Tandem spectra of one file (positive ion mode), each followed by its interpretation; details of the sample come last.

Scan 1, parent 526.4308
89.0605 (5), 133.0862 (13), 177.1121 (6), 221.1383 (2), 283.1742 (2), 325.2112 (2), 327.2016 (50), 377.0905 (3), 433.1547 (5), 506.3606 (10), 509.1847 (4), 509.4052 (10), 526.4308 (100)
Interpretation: C27H60NO8+; most likely C27H56O8 as [M+NH4]+. No structure assigned. Likely class: Organooxygen compounds. RT = 2.0 min.
Peaks: m/z 283.1742 C12H27O7+; m/z 327.2016 C14H31O8+; m/z 509.4052 C27H57O8+ (loss of NH3); m/z 526.4308 C27H60NO8+ precursor

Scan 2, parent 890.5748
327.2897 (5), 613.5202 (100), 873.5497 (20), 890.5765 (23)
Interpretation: C46H85NO13P+; most likely C46H81O13P as [M+NH4]+. No structure assigned. Likely class: Glycerophospholipids. RT = 5.6 min.
Peaks: m/z 327.2897 C20H39O3+; m/z 613.5202 C40H69O4+; m/z 873.5497 C46H82O13P+ (loss of NH3); m/z 890.5765 C46H85NO13P+ precursor

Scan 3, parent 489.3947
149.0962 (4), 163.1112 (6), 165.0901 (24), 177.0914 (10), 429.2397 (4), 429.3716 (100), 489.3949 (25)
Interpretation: The ion is C31H53O4+. RT = 5.7 min.
Peaks: m/z 149.0962 C10H13O+; m/z 163.1112 C11H15O+; m/z 165.0901 C10H13O2+; m/z 177.0914 C11H13O2+; m/z 429.3716 C29H49O2+ (loss of C2H4O2); m/z 489.3949 C31H53O4+ precursor

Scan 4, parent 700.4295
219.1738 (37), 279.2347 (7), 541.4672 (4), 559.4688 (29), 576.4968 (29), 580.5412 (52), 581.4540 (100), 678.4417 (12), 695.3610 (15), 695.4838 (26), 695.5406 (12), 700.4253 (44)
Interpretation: No annotation. RT = 4.0 min

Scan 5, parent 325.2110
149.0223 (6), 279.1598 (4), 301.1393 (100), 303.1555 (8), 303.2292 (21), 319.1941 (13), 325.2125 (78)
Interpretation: No confident match or formula. RT = 2.0 min

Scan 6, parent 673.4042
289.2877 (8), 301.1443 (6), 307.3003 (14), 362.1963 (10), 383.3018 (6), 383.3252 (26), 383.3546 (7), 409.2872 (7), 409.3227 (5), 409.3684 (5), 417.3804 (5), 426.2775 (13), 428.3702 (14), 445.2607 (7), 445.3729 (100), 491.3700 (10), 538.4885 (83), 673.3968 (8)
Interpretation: Not annotated. RT = 5.0 min

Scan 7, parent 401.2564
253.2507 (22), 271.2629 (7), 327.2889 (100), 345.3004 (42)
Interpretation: No confident match or formula. RT = 3.2 min

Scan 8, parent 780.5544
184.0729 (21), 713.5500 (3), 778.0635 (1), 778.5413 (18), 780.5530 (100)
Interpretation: [M+H]+ of PC 36:5, C44H78NO8P (rule-based lipid annotation). Only the total of carbons and double bonds is known. RT = 5.4 min.
Peaks: m/z 184.0729 C5H15NO4P+; m/z 780.5530 C44H79NO8P+ precursor

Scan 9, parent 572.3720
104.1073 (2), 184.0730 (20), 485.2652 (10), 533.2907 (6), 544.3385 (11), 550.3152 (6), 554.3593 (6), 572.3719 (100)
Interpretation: lysophosphatidylcholine; LPC 22:4; C30H54NO7P; [M+H]+. Double-bond position and branching are not determined. RT = 1.8 min.
Peaks: m/z 104.1073 C5H14NO+; m/z 184.0730 C5H15NO4P+; m/z 485.2652 C25H42O7P+ (loss of C5H13N); m/z 544.3385 C28H51NO7P+ (loss of C2H4); m/z 554.3593 C30H53NO6P+ (loss of H2O); m/z 572.3719 C30H55NO7P+ precursor

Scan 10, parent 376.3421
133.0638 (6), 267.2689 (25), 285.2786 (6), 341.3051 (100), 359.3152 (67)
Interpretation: C21H46NO4+; most likely C21H42O4 as [M+NH4]+. No structure assigned. RT = 3.7 min.
Peaks: m/z 267.2689 C18H35O+; m/z 285.2786 C18H37O2+ (loss of C3H9NO2); m/z 341.3051 C21H41O3+ (loss of H2O + NH3); m/z 359.3152 C21H43O4+ (loss of NH3)

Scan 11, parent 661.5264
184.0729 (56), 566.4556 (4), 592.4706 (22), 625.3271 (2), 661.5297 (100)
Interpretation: [M+H]+ of SM 31:1;O2, C36H73N2O6P (rule-based lipid annotation). Only the total of carbons and double bonds is known. RT = 4.6 min.
Peaks: m/z 184.0729 C5H15NO4P+; m/z 566.4556 C30H65NO6P+ (loss of C6H9N); m/z 592.4706 C32H67NO6P+ (loss of C4H7N); m/z 661.5297 C36H74N2O6P+ precursor

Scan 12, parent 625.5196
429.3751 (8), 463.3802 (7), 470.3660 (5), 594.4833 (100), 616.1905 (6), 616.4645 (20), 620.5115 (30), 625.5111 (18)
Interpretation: Unknown. RT = 5.5 min

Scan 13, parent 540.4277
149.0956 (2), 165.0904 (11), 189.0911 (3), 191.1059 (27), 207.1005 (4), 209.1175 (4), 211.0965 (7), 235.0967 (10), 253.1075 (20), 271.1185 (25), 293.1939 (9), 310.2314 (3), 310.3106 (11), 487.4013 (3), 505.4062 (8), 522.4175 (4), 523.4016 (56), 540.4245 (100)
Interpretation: Ion formula probably C31H58NO6+. RT = 3.6 min.
Peaks: m/z 149.0956 C10H13O+; m/z 165.0904 C10H13O2+; m/z 189.0911 C12H13O2+; m/z 191.1059 C12H15O2+; m/z 207.1005 C12H15O3+; m/z 209.1175 C12H17O3+; m/z 211.0965 C11H15O4+; m/z 235.0967 C13H15O4+; m/z 253.1075 C13H17O5+; m/z 271.1185 C13H19O6+; m/z 310.3106 C20H40NO+; m/z 522.4175 C31H56NO5+ (loss of H2O); m/z 523.4016 C31H55O6+ (loss of NH3); m/z 540.4245 C31H58NO6+ precursor

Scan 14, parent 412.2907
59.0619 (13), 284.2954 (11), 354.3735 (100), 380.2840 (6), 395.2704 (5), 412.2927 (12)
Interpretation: Not annotated. RT = 5.0 min

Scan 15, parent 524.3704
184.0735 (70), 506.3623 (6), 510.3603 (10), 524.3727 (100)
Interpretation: The ion is C26H55NO7P+. RT = 2.1 min.
Peaks: m/z 184.0735 C5H15NO4P+; m/z 506.3623 C26H53NO6P+ (loss of H2O); m/z 524.3727 C26H55NO7P+ precursor

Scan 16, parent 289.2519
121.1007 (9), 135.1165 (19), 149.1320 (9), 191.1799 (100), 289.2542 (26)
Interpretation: The ion is C20H33O+. RT = 2.1 min.
Peaks: m/z 121.1007 C9H13+; m/z 135.1165 C10H15+; m/z 149.1320 C11H17+; m/z 191.1799 C14H23+ (loss of C6H10O); m/z 289.2542 C20H33O+ precursor

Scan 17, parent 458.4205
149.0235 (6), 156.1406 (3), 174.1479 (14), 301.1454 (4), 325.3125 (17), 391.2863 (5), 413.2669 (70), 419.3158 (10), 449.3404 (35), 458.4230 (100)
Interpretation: No annotation. RT = 4.9 min

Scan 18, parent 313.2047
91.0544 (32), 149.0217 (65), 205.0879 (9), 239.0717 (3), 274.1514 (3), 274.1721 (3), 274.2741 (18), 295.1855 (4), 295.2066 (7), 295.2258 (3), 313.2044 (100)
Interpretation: No confident match or formula. RT = 2.2 min

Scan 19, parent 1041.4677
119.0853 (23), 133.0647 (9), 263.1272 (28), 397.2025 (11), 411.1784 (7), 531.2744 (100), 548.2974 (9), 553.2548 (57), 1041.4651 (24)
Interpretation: Unknown. RT = 2.1 min

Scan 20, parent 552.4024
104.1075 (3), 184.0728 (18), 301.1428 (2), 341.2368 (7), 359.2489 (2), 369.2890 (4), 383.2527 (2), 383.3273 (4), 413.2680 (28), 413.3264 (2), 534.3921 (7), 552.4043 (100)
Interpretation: [M+H]+ of LPC 20:0, C28H58NO7P (rule-based lipid annotation). The spectrum gives chain length, not branching or attachment site. RT = 3.2 min.
Peaks: m/z 104.1075 C5H14NO+; m/z 184.0728 C5H15NO4P+; m/z 413.2680 C19H42O7P+; m/z 534.3921 C28H57NO6P+ (loss of H2O); m/z 552.4043 C28H59NO7P+ precursor

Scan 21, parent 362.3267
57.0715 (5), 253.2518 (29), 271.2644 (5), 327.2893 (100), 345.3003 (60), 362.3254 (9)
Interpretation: The ion is C20H44NO4+. RT = 3.1 min.
Peaks: m/z 253.2518 C17H33O+; m/z 327.2893 C20H39O3+ (loss of H2O + NH3); m/z 345.3003 C20H41O4+ (loss of NH3); m/z 362.3254 C20H44NO4+ precursor

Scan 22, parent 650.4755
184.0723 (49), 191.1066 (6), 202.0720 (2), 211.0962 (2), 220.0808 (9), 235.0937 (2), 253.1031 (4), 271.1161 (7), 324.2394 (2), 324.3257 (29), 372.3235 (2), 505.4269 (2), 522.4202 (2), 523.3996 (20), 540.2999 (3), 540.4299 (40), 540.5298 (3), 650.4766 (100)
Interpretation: [M+H]+ of PC 26:0, C34H68NO8P (rule-based lipid annotation). Only the total of carbons and double bonds is known. RT = 4.4 min.
Peaks: m/z 184.0723 C5H15NO4P+; m/z 191.1066 C12H15O2+; m/z 211.0962 C11H15O4+; m/z 324.3257 C21H42NO+; m/z 505.4269 C32H57O4+; m/z 650.4766 C34H69NO8P+ precursor

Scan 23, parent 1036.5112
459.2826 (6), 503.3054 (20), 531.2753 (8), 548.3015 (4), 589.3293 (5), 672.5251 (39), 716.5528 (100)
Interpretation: No confident match or formula. RT = 2.2 min

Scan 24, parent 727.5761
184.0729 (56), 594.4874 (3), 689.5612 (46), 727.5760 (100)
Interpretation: SM 36:3;O2, C41H79N2O6P, [M+H]+; sphingomyelin by its class-specific fragments. RT = 5.5 min.
Peaks: m/z 184.0729 C5H15NO4P+; m/z 689.5612 C38H78N2O6P+ (loss of C3H2); m/z 727.5760 C41H80N2O6P+ precursor

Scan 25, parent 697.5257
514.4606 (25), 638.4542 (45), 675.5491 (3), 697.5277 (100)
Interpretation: Lipid SM 32:1;O2 (C37H75N2O6P, [M+Na]+); chains and positions are not fixed. RT = 5.0 min.
Peaks: m/z 638.4542 C34H66NNaO6P+ (loss of C3H9N); m/z 697.5277 C37H75N2NaO6P+ precursor

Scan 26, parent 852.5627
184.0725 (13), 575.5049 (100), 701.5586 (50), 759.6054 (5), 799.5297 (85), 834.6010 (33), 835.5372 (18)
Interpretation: The ion is C43H83NO13P+. Likely class: Glycerophospholipids. RT = 5.2 min.
Peaks: m/z 184.0725 C5H15NO4P+; m/z 701.5586 C40H77O9+; m/z 799.5297 C40H80O13P+ (loss of C3H3N)

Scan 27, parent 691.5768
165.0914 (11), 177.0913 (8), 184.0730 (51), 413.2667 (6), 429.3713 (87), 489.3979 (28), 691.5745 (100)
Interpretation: Fragments are those of a sphingomyelin. Mass fits SM 33:0;O2, C38H79N2O6P, as [M+H]+. Sum composition; the individual chains are not resolved. RT = 5.7 min.
Peaks: m/z 165.0914 C10H13O2+; m/z 177.0913 C11H13O2+; m/z 184.0730 C5H15NO4P+; m/z 691.5745 C38H80N2O6P+ precursor

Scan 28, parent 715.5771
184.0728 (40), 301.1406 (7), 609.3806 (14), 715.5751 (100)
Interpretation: Fragments are those of a sphingomyelin. Mass fits SM 35:2;O2, C40H79N2O6P, as [M+H]+. Only the total of carbons and double bonds is known. RT = 5.6 min.
Peaks: m/z 184.0728 C5H15NO4P+; m/z 715.5751 C40H80N2O6P+ precursor

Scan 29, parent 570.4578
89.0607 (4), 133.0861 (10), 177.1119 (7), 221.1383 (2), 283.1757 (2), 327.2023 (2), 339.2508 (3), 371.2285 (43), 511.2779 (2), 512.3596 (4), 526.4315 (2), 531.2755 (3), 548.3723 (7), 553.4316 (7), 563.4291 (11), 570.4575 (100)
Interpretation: C29H64NO9+; most likely C29H60O9 as [M+NH4]+. No structure assigned. RT = 2.0 min.
Possible structures for C29H60O9 [M+NH4]+ (probability): CCCCCCCCCCCC(C)OCCOCCOCCOCCOCCOCCOCCOCCO, p=23%; CCCCCCCCCCCCCOCCOCCOCCOCCOCCOCCOCCOCCO, p=6%; CCCCCCC(CCCCCC)OCCOCCOCCOCCOCCOCCOCCOCCO (in silico), p=3%; other, p=68%
Peaks: m/z 133.0861 C6H13O3+; m/z 177.1119 C8H17O4+; m/z 221.1383 C10H21O5+; m/z 283.1757 C12H27O7+; m/z 327.2023 C14H31O8+; m/z 371.2285 C16H35O9+; m/z 553.4316 C29H61O9+ (loss of NH3); m/z 570.4575 C29H64NO9+ precursor

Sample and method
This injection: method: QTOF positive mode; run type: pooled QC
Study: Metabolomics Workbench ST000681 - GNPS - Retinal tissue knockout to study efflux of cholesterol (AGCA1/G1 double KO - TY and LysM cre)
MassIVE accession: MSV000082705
